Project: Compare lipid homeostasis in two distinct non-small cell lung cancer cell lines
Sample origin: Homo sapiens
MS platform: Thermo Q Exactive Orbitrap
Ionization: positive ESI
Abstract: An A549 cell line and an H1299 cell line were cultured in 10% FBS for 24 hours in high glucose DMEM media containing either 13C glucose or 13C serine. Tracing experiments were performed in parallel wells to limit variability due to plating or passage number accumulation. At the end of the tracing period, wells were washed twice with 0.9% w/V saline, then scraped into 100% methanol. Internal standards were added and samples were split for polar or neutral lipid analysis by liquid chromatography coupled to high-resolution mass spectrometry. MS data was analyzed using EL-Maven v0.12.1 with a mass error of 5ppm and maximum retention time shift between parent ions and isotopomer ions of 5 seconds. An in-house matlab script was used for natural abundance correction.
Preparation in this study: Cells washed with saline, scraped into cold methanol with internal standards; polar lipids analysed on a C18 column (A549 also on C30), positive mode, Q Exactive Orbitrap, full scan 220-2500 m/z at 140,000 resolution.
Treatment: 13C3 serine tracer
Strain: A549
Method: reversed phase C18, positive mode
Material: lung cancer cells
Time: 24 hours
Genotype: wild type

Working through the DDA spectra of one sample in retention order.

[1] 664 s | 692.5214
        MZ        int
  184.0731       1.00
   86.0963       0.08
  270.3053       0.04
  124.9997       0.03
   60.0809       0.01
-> Level 3: PC 29:0 | C37H74NO8P | [M+H]+. Only the total of carbons and double bonds is known.
Assigned peaks: 184.0731 = C5H15NO4P+; 86.0963 = C5H12N+

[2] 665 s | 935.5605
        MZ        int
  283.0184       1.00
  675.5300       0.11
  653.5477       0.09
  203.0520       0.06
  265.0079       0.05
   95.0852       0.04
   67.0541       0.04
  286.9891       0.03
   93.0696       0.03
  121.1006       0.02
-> Lipid PI 40:5 (C49H85O13P, [M+Na]+); chains and positions are not fixed.
Assigned peaks: 283.0184 = C6H13NaO9P+; 265.0079 = C6H11NaO8P+; 203.0520 = C6H12NaO6+

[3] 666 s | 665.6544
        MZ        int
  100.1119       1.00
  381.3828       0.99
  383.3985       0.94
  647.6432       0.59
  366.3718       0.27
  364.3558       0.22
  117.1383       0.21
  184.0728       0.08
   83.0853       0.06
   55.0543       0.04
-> C42H85N2O3+; most likely C42H84N2O3 as [M+H]+. No structure assigned. Class: Fatty Acyls.
Assigned peaks: 647.6432 = C42H83N2O2+; 383.3985 = C24H51N2O+; 381.3828 = C24H49N2O+; 366.3718 = C24H48NO+; 364.3558 = C24H46NO+; 117.1383 = C6H17N2+; 100.1119 = C6H14N+; 83.0853 = C6H11+
Structure candidates for C42H84N2O3 [M+H]+, most likely first: CCCCCCCCCCCCCCCCCC(=O)NCCCCCCNC(=O)CCCCCCCCCCC(O)CCCCCC (in silico) 0.18; CCCCCCCCCCCCCCCCCC(=O)NCCCCCCNC(=O)CC(O)CCCCCCCCCCCCCCC (in silico) 0.03; not listed 0.79

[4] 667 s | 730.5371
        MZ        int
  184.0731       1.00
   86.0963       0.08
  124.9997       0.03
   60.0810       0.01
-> Composition C40H77NO8P+; not identified further. Class: Glycerophospholipids.
Assigned peaks: 184.0731 = C5H15NO4P+; 86.0963 = C5H12N+

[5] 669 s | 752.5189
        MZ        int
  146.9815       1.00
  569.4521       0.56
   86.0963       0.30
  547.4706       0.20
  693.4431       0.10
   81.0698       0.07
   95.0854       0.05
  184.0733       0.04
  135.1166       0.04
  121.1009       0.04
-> Composition C40H76NNaO8P+; not identified further. Class: Glycerophospholipids.
Assigned peaks: 693.4431 = C37H67NaO8P+; 146.9815 = C2H5NaO4P+; 135.1166 = C10H15+; 121.1009 = C9H13+; 95.0854 = C7H11+; 86.0963 = C5H12N+; 81.0698 = C6H9+

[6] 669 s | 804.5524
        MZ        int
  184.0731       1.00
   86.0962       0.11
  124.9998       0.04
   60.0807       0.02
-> C46H79NO8P+; most likely C46H78NO8P as [M+H]+. No structure assigned. Class: Glycerophospholipids.
Assigned peaks: 184.0731 = C5H15NO4P+; 124.9998 = C2H6O4P+; 86.0962 = C5H12N+

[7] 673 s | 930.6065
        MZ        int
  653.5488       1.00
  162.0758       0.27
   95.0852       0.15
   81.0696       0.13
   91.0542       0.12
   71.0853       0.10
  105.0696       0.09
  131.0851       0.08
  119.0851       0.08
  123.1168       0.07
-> Composition C49H89NO13P+; not identified further. Class: Glycerophospholipids. Another ion of the same compound would help confirm this.
Assigned peaks: 162.0758 = C6H12NO4+; 131.0851 = C10H11+; 123.1168 = C9H15+; 119.0851 = C9H11+; 105.0696 = C8H9+; 95.0852 = C7H11+; 91.0542 = C7H7+; 81.0696 = C6H9+; 71.0853 = C5H11+

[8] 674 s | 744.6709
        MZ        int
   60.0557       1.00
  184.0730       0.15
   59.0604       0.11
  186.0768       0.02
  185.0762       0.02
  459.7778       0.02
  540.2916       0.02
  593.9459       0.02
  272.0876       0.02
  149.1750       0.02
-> Unassigned.

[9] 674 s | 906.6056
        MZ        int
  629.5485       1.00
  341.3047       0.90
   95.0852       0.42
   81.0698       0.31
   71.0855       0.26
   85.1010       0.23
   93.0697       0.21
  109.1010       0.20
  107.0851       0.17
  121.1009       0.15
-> Lipid: PI 38:3 (C47H85O13P, [M+NH4]+).
Assigned peaks: 629.5485 = C41H73O4+; 341.3047 = C21H41O3+; 121.1009 = C9H13+; 109.1010 = C8H13+; 107.0851 = C8H11+; 95.0852 = C7H11+; 93.0697 = C7H9+; 85.1010 = C6H13+; 81.0698 = C6H9+; 71.0855 = C5H11+

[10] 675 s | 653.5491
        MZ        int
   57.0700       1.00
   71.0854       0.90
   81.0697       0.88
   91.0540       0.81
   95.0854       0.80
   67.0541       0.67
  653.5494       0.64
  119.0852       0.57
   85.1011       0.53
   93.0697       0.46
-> Composition C43H73O4+; not identified further. Class: Glycerolipids. May be an in-source fragment of 7.
Assigned peaks: 653.5494 = C43H73O4+ (precursor); 119.0852 = C9H11+; 95.0854 = C7H11+; 93.0697 = C7H9+; 91.0540 = C7H7+; 85.1011 = C6H13+; 81.0697 = C6H9+; 71.0854 = C5H11+; 67.0541 = C5H7+; 57.0700 = C4H9+

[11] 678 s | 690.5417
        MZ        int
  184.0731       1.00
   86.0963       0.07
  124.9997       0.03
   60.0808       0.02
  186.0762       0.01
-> [M+H]+ of PC O-30:1, C38H76NO7P (rule-based lipid annotation). Sum composition; the individual chains are not resolved.
Assigned peaks: 184.0731 = C5H15NO4P+; 86.0963 = C5H12N+

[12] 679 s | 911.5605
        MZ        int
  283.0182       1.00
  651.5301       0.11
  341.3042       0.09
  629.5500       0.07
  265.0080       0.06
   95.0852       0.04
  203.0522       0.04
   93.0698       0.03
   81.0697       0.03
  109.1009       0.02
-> Lipid PI 38:3 (C47H85O13P, [M+Na]+); chains and positions are not fixed.
Assigned peaks: 629.5500 = C41H73O4+; 341.3042 = C21H41O3+; 283.0182 = C6H13NaO9P+; 265.0080 = C6H11NaO8P+; 203.0522 = C6H12NaO6+; 95.0852 = C7H11+

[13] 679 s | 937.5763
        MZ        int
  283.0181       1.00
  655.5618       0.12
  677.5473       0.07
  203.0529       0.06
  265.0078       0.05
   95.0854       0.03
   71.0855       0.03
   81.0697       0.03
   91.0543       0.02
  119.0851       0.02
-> C49H87NaO13P+; most likely C49H87O13P as [M+Na]+. No structure assigned. Class: Glycerophospholipids.
Assigned peaks: 655.5618 = C41H76NaO4+; 283.0181 = C6H13NaO9P+; 265.0078 = C6H11NaO8P+; 203.0529 = C6H12NaO6+

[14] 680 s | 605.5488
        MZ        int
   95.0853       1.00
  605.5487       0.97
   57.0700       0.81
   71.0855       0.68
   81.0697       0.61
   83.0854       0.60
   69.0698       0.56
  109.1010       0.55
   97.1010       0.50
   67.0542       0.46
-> Composition C39H73O4+; not identified further. Class: Glycerolipids.
Assigned peaks: 605.5487 = C39H73O4+ (precursor); 109.1010 = C8H13+; 97.1010 = C7H13+; 95.0853 = C7H11+; 83.0854 = C6H11+; 81.0697 = C6H9+; 71.0855 = C5H11+; 69.0698 = C5H9+; 67.0542 = C5H7+; 57.0700 = C4H9+

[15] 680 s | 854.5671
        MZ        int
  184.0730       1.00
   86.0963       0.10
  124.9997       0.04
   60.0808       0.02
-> Lipid PC 42:10 (C50H80NO8P, [M+H]+); chains and positions are not fixed.
Assigned peaks: 184.0730 = C5H15NO4P+; 86.0963 = C5H12N+

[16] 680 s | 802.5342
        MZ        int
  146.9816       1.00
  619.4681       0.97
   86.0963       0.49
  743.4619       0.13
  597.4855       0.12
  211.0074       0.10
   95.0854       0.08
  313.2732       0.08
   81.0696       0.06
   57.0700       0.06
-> C44H78NNaO8P+; most likely C44H78NO8P as [M+Na]+. No structure assigned. Class: Glycerophospholipids.
Assigned peaks: 743.4619 = C41H69NaO8P+; 313.2732 = C19H37O3+; 146.9816 = C2H5NaO4P+; 95.0854 = C7H11+; 86.0963 = C5H12N+; 81.0696 = C6H9+; 57.0700 = C4H9+

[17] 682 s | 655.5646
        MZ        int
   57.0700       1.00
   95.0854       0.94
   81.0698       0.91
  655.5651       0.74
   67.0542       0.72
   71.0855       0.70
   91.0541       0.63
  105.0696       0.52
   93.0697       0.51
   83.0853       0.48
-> Composition C43H75O4+; not identified further. Class: Glycerolipids.
Assigned peaks: 655.5651 = C43H75O4+ (precursor); 105.0696 = C8H9+; 95.0854 = C7H11+; 93.0697 = C7H9+; 91.0541 = C7H7+; 83.0853 = C6H11+; 81.0698 = C6H9+; 71.0855 = C5H11+; 67.0542 = C5H7+; 57.0700 = C4H9+

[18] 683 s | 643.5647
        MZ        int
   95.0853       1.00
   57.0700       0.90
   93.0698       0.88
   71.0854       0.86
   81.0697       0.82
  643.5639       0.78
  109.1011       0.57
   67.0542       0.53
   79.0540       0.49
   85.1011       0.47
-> C42H75O4+ fits the precursor and fragments; [M+H]+ of C42H74O4. Structure not assigned.
Assigned peaks: 643.5639 = C42H75O4+ (precursor); 109.1011 = C8H13+; 95.0853 = C7H11+; 93.0698 = C7H9+; 85.1011 = C6H13+; 81.0697 = C6H9+; 79.0540 = C6H7+; 71.0854 = C5H11+; 67.0542 = C5H7+; 57.0700 = C4H9+

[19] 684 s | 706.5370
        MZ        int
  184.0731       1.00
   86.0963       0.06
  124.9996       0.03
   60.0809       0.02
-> Lipid PC 30:0 (C38H76NO8P, [M+H]+); chains and positions are not fixed.
Assigned peaks: 184.0731 = C5H15NO4P+; 86.0963 = C5H12N+

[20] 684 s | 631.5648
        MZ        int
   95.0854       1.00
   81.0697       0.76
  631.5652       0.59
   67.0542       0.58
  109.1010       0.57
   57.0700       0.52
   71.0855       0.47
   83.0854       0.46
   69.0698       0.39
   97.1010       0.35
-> Tentative composition C41H75O4+.
Assigned peaks: 631.5652 = C41H75O4+ (precursor); 109.1010 = C8H13+; 97.1010 = C7H13+; 95.0854 = C7H11+; 83.0854 = C6H11+; 81.0697 = C6H9+; 71.0855 = C5H11+; 69.0698 = C5H9+; 67.0542 = C5H7+; 57.0700 = C4H9+

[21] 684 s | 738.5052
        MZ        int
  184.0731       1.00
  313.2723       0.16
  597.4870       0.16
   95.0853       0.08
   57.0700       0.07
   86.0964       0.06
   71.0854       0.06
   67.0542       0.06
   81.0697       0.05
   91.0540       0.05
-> Composition C41H73NO8P+; not identified further. Class: Glycerophospholipids.
Assigned peaks: 597.4870 = C39H65O4+; 313.2723 = C19H37O3+; 184.0731 = C5H15NO4P+; 95.0853 = C7H11+; 91.0540 = C7H7+; 86.0964 = C5H12N+; 81.0697 = C6H9+; 71.0854 = C5H11+; 67.0542 = C5H7+; 57.0700 = C4H9+

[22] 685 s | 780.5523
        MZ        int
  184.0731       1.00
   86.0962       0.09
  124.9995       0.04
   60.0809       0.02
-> C44H79NO8P+; most likely C44H78NO8P as [M+H]+. No structure assigned. Class: Glycerophospholipids.
Assigned peaks: 184.0731 = C5H15NO4P+; 86.0962 = C5H12N+

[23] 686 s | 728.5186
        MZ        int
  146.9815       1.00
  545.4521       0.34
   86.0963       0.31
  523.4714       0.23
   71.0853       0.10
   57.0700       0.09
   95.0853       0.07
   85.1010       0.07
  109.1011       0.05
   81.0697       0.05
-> Composition C38H76NNaO8P+; not identified further. Class: Glycerophospholipids.
Assigned peaks: 545.4521 = C33H62NaO4+; 523.4714 = C33H63O4+; 146.9815 = C2H5NaO4P+; 109.1011 = C8H13+; 95.0853 = C7H11+; 86.0963 = C5H12N+; 85.1010 = C6H13+; 81.0697 = C6H9+; 71.0853 = C5H11+; 57.0700 = C4H9+

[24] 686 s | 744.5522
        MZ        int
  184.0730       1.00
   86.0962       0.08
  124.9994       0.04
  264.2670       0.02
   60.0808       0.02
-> Composition C41H79NO8P+; not identified further. Class: Glycerophospholipids.
Assigned peaks: 184.0730 = C5H15NO4P+; 86.0962 = C5H12N+

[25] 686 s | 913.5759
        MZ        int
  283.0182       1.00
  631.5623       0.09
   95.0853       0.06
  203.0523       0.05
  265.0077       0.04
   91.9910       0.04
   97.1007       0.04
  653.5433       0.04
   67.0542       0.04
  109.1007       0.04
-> Not annotated.

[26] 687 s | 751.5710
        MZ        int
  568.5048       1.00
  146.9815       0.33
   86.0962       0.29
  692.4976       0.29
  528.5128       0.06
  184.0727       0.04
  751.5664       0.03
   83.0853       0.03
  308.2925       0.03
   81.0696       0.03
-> C41H81N2NaO6P+; most likely C41H81N2O6P as [M+Na]+. No structure assigned. Class: Sphingolipids.
Assigned peaks: 751.5664 = C41H81N2NaO6P+ (precursor); 692.4976 = C38H72NNaO6P+; 568.5048 = C36H67NNaO2+; 528.5128 = C36H66NO+; 146.9815 = C2H5NaO4P+; 86.0962 = C5H12N+

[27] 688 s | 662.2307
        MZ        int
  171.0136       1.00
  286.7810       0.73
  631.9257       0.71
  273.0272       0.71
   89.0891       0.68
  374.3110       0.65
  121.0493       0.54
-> Not annotated.

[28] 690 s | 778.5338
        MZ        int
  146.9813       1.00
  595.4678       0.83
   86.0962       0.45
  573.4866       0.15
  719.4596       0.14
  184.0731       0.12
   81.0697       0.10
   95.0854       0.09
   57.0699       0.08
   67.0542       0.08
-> C42H78NNaO8P+; most likely C42H78NO8P as [M+Na]+. No structure assigned. Class: Glycerophospholipids.
Assigned peaks: 719.4596 = C39H69NaO8P+; 573.4866 = C37H65O4+; 146.9813 = C2H5NaO4P+; 95.0854 = C7H11+; 86.0962 = C5H12N+; 81.0697 = C6H9+; 67.0542 = C5H7+; 57.0699 = C4H9+

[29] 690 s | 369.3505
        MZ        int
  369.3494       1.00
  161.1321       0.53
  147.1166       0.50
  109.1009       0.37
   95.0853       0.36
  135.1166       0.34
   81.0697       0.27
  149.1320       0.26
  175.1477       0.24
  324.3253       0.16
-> Composition C27H45+; not identified further. Class: Steroids and steroid derivatives.
Assigned peaks: 369.3494 = C27H45+ (precursor); 175.1477 = C13H19+; 161.1321 = C12H17+; 149.1320 = C11H17+; 147.1166 = C11H15+; 135.1166 = C10H15+; 109.1009 = C8H13+; 95.0853 = C7H11+; 81.0697 = C6H9+

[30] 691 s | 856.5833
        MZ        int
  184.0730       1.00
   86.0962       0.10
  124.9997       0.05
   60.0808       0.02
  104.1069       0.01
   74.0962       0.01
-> phosphatidylcholine; PC 42:9; C50H82NO8P; [M+H]+. Only the total of carbons and double bonds is known.
Assigned peaks: 184.0730 = C5H15NO4P+; 124.9997 = C2H6O4P+; 86.0962 = C5H12N+

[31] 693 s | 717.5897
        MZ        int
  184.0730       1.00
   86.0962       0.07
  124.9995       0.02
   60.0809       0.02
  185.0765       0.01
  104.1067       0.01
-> Lipid: SM 35:1;O2 (C40H81N2O6P, [M+H]+).
Assigned peaks: 184.0730 = C5H15NO4P+; 86.0962 = C5H12N+

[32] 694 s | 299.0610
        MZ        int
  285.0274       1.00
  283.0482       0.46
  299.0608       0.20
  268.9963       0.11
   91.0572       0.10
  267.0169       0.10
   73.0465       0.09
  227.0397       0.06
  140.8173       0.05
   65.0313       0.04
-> Not annotated.

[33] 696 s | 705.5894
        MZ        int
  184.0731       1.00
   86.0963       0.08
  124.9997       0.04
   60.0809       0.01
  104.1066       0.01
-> [M+H]+ of SM 34:0;O2, C39H81N2O6P (rule-based lipid annotation).
Assigned peaks: 184.0731 = C5H15NO4P+; 86.0963 = C5H12N+

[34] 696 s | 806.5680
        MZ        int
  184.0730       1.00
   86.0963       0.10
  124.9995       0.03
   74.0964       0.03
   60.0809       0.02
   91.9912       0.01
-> [M+H]+ of PC 38:6, C46H80NO8P (rule-based lipid annotation). Sum composition; the individual chains are not resolved.
Assigned peaks: 184.0730 = C5H15NO4P+; 86.0963 = C5H12N+

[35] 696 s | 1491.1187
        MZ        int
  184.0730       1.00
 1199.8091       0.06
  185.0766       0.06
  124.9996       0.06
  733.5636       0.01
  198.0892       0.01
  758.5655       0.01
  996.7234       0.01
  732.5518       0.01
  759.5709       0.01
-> Not annotated.

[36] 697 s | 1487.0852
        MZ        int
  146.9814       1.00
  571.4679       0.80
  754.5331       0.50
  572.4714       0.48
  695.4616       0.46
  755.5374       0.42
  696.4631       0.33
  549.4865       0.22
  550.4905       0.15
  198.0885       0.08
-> Not annotated.

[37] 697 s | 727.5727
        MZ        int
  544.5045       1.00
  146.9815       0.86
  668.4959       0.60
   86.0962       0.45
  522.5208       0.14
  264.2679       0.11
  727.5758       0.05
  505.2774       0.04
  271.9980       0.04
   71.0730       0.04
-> C39H81N2NaO6P+; most likely C39H81N2O6P as [M+Na]+. No structure assigned.
Assigned peaks: 727.5758 = C39H81N2NaO6P+ (precursor); 668.4959 = C36H72NNaO6P+; 544.5045 = C34H67NNaO2+; 264.2679 = C18H34N+; 146.9815 = C2H5NaO4P+; 86.0962 = C5H12N+

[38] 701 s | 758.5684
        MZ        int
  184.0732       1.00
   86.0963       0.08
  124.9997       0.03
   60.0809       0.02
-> Lipid PC 34:2 (C42H80NO8P, [M+H]+); chains and positions are not fixed.
Assigned peaks: 184.0732 = C5H15NO4P+; 86.0963 = C5H12N+
